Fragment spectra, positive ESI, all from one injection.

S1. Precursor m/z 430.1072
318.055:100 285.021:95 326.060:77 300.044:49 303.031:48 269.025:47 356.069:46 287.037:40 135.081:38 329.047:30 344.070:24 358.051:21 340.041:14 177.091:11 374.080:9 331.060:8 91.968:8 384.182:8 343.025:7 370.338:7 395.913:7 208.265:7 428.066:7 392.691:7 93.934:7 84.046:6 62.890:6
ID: Unassigned. Retention time: 2.4 min.

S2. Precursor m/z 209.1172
135.081:100[C9H11O+ (C3H6O2 lost)] 84.960:59 102.971:19 143.997:18 209.117:17[precursor] 107.050:17[C7H7O+] 120.981:12 145.000:9 85.964:9 162.008:5 103.974:3 138.991:3 75.045:3 163.011:3 56.966:2 95.050:2 91.964:2 91.969:2 203.937:2 125.986:2 105.034:1 119.086:1
ID: Ion formula C12H17O3+; adduct and structure open. May be an in-source fragment. Retention time: 2.8 min.

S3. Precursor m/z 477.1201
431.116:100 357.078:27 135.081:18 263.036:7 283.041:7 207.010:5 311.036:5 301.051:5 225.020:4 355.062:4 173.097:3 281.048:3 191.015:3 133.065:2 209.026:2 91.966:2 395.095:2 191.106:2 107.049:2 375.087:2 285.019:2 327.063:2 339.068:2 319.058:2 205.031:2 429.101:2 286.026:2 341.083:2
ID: No annotation. Retention time: 2.4 min.

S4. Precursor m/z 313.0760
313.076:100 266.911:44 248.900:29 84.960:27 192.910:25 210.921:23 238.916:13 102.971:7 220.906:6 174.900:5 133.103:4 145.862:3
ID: Unknown. Retention time: 2.6 min.

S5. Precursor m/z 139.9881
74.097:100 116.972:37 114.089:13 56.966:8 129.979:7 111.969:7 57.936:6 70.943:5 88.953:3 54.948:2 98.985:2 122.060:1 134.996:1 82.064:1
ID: Unassigned. Retention time: 1.8 min.

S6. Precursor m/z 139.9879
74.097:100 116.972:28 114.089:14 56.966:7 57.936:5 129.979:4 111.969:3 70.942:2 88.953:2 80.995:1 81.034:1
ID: No confident match or formula. Retention time: 2.3 min.

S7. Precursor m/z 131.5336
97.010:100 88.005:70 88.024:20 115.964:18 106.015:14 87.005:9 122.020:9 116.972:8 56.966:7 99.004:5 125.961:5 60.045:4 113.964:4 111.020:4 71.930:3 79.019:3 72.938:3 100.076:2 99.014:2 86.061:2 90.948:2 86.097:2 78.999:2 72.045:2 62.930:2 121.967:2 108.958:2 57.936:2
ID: Not annotated. Retention time: 3.0 min.

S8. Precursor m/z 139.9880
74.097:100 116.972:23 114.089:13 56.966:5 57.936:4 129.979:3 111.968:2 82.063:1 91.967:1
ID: Not annotated. Retention time: 2.4 min.

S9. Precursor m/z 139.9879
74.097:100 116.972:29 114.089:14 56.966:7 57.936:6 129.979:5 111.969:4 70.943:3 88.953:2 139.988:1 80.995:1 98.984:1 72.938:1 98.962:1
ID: Unknown. Retention time: 2.2 min.

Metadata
Organism: Solanum tuberosum
Instrument: Orbitrap
This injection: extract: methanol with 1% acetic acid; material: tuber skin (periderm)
